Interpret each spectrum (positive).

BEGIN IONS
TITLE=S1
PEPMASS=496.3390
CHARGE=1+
60.081 2
86.097 7 C5H12N+
104.107 82 C5H14NO+
184.073 100 C5H15NO4P+
313.273 3
478.329 10 C24H49NO6P+
496.339 29 C24H51NO7P+ precursor
END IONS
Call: Lipid: LPC 16:0 (C24H50NO7P, [M+H]+). It comes off at 429 s.

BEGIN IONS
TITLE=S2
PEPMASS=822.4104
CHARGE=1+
67.055 3
109.029 39 C6H5O2+
109.101 23 C8H13+
127.039 11 C6H7O3+
127.112 3
169.049 100 C8H9O4+
211.060 8 C10H11O5+
229.070 3
253.143 9 C14H21O4+
295.154 27 C16H23O5+
END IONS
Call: Likely formula C38H60O18 ([M+NH4]+, ion C38H64NO18+). Estimated probability 0.93. It comes off at 429 s.

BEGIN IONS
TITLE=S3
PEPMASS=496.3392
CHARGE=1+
86.097 7 C5H12N+
104.107 81 C5H14NO+
184.073 100 C5H15NO4P+
258.110 2
313.273 3
478.329 11 C24H49NO6P+
496.339 31 C24H51NO7P+ precursor
END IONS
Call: Level 3: LPC 16:0 | C24H50NO7P | [M+H]+. It comes off at 430 s.

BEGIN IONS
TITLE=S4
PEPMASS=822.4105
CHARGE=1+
67.055 2
109.029 38 C6H5O2+
109.101 25 C8H13+
127.039 12 C6H7O3+
127.112 4
169.049 100 C8H9O4+
211.060 8 C10H11O5+
229.071 3
253.143 8 C14H21O4+
295.154 31 C16H23O5+
END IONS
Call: Likely formula C38H60O18 ([M+NH4]+, ion C38H64NO18+). Estimated probability 0.93. It comes off at 430 s.

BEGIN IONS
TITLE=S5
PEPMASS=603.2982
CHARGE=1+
95.086 1
167.031 2 C6H8NaO4+
297.131 5 C13H22NaO6+
311.147 3 C14H24NaO6+
315.141 34 C13H24NaO7+
329.157 16 C14H26NaO7+
603.298 100 C27H48NaO13+ precursor
END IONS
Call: Likely formula C27H48O13 ([M+Na]+, ion C27H48NaO13+). Estimated probability 0.99. It comes off at 431 s.

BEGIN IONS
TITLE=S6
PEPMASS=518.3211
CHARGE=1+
86.097 15 C5H12N+
104.107 100 C5H14NO+
146.982 14 C2H5NaO4P+
184.074 5
313.273 9 C19H37O3+
459.248 95 C21H41NaO7P+
518.322 25 C24H50NNaO7P+ precursor
END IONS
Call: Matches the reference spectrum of LPC 16:0: C24H50NO7P, ion [M+Na]+. Belongs to lysophosphatidylcholine. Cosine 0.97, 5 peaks. It comes off at 431 s.

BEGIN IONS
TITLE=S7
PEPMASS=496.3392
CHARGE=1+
86.097 7 C5H12N+
104.107 81 C5H14NO+
184.073 100 C5H15NO4P+
313.273 3
478.329 11 C24H49NO6P+
496.339 32 C24H51NO7P+ precursor
END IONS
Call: LPC 16:0, C24H50NO7P, [M+H]+; lysophosphatidylcholine by its class-specific fragments. It comes off at 431 s.

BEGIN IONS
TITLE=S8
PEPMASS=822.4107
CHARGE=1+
109.029 38 C6H5O2+
109.101 24 C8H13+
127.039 12 C6H7O3+
127.112 4
169.049 100 C8H9O4+
211.060 9 C10H11O5+
229.071 4
253.143 8 C14H21O4+
295.154 31 C16H23O5+
313.164 3
END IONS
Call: Likely formula C38H60O18 ([M+NH4]+, ion C38H64NO18+). Estimated probability 0.93. It comes off at 431 s.

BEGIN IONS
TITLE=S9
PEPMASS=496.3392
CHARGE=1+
86.097 7 C5H12N+
104.107 85 C5H14NO+
184.073 100 C5H15NO4P+
313.273 3
478.329 11 C24H49NO6P+
496.339 32 C24H51NO7P+ precursor
END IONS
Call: Fragments are those of a lysophosphatidylcholine. Mass fits LPC 16:0, C24H50NO7P, as [M+H]+. It comes off at 433 s.

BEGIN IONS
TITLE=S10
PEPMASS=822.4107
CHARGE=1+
109.029 37 C6H5O2+
109.101 23 C8H13+
127.039 12 C6H7O3+
127.112 3
169.049 100 C8H9O4+
211.060 8 C10H11O5+
229.071 3
253.143 8 C14H21O4+
295.154 31 C16H23O5+
373.185 2
END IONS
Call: Likely formula C38H60O18 ([M+NH4]+, ion C38H64NO18+). Estimated probability 0.93. It comes off at 433 s.

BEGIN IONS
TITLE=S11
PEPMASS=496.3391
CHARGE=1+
60.081 2
86.097 7 C5H12N+
104.107 83 C5H14NO+
184.073 100 C5H15NO4P+
313.273 3
478.329 11 C24H49NO6P+
496.339 32 C24H51NO7P+ precursor
END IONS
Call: Lipid: LPC 16:0 (C24H50NO7P, [M+H]+). It comes off at 434 s.

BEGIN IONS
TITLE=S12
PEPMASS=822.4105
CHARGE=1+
67.055 3
109.029 41 C6H5O2+
109.101 26 C8H13+
127.039 12 C6H7O3+
127.112 4
169.049 100 C8H9O4+
211.060 8 C10H11O5+
229.070 3
253.143 8 C14H21O4+
295.154 30 C16H23O5+
END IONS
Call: Likely formula C38H60O18 ([M+NH4]+, ion C38H64NO18+). Estimated probability 0.93. It comes off at 434 s.

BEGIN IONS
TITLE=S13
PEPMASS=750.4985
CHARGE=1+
71.086 23 C5H11+
87.045 24 C4H7O2+
89.060 21 C4H9O2+
103.039 100 C4H7O3+
131.070 14 C6H11O3+
133.086 19 C6H13O3+
147.065 14 C6H11O4+
165.091 10 C10H13O2+
235.169 18 C15H23O2+
305.247 16 C20H33O2+
END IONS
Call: Likely formula C38H68O13 ([M+NH4]+, ion C38H72NO13+). Class: Benzene and substituted derivatives. Estimated probability 0.97. It comes off at 434 s.
Structure candidates for C38H68O13 [M+NH4]+, most likely first: CCC(C)(C)c1ccc(OCCOCCOCCOCCOCCOCCOCCOCCOCCOCCOCC(=O)O)c(C(C)(C)CC)c1 (in silico) (15%); not listed (85%)

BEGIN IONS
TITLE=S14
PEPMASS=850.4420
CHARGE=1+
109.029 38 C6H5O2+
109.101 24 C8H13+
127.039 16 C6H7O3+
169.049 100 C8H9O4+
211.061 10
229.070 7 C10H13O6+
295.155 36 C16H23O5+
318.300 21 C18H40NO3+
328.652 8
653.195 7
END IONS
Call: Ion formula C40H68NO18+; adduct and structure open. Estimated probability 0.96. It comes off at 435 s.

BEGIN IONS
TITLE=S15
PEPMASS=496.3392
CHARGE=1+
60.081 2
86.097 6 C5H12N+
104.107 81 C5H14NO+
184.073 100 C5H15NO4P+
258.110 2
313.273 3
478.329 11 C24H49NO6P+
496.339 32 C24H51NO7P+ precursor
END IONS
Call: [M+H]+ of LPC 16:0, C24H50NO7P (rule-based lipid annotation). It comes off at 435 s.

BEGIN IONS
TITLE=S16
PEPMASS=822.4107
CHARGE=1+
67.055 2
109.029 41 C6H5O2+
109.101 25 C8H13+
127.039 13 C6H7O3+
127.112 3
169.049 100 C8H9O4+
211.060 7 C10H11O5+
229.070 3
253.143 9 C14H21O4+
295.154 30 C16H23O5+
END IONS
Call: Likely formula C38H60O18 ([M+NH4]+, ion C38H64NO18+). Estimated probability 0.93. It comes off at 435 s.

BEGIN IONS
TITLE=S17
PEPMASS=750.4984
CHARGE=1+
71.086 24 C5H11+
87.045 26 C4H7O2+
89.060 20 C4H9O2+
103.039 100 C4H7O3+
131.070 14 C6H11O3+
133.086 24 C6H13O3+
147.065 16 C6H11O4+
217.158 12 C15H21O+
235.169 21 C15H23O2+
305.247 18 C20H33O2+
END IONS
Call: Likely formula C38H68O13 ([M+NH4]+, ion C38H72NO13+). Class: Benzene and substituted derivatives. Estimated probability 0.97. It comes off at 435 s.
Structure candidates for C38H68O13 [M+NH4]+, most likely first: CCC(C)(C)c1ccc(OCCOCCOCCOCCOCCOCCOCCOCCOCCOCCOCC(=O)O)c(C(C)(C)CC)c1 (in silico) (15%); not listed (85%)

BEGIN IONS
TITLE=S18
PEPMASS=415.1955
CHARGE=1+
67.055 3
81.034 2
99.044 3
109.029 28 C6H5O2+
109.101 19 C8H13+
127.039 6 C6H7O3+
169.049 100 C8H9O4+
211.060 4
253.143 5 C14H21O4+
295.154 4
END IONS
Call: Ion formula C20H31O9+; adduct and structure open. Estimated probability 0.99. It comes off at 436 s.

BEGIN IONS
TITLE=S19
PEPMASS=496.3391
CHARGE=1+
86.097 6 C5H12N+
104.107 79 C5H14NO+
184.073 100 C5H15NO4P+
313.273 3
478.329 11 C24H49NO6P+
496.339 32 C24H51NO7P+ precursor
END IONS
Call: LPC 16:0, C24H50NO7P, [M+H]+; lysophosphatidylcholine by its class-specific fragments. The spectrum gives chain length, not branching or attachment site. It comes off at 436 s.

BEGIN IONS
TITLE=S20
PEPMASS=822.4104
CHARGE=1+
81.034 2
109.029 40 C6H5O2+
109.101 25 C8H13+
127.039 12 C6H7O3+
127.112 4
169.049 100 C8H9O4+
211.060 8 C10H11O5+
229.070 3
253.143 8 C14H21O4+
295.154 28 C16H23O5+
END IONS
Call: Likely formula C38H60O18 ([M+NH4]+, ion C38H64NO18+). Estimated probability 0.93. It comes off at 437 s.

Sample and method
Source given for the study: Viridiplantae
Mass spectrometer: Orbitrap Fusion
Sample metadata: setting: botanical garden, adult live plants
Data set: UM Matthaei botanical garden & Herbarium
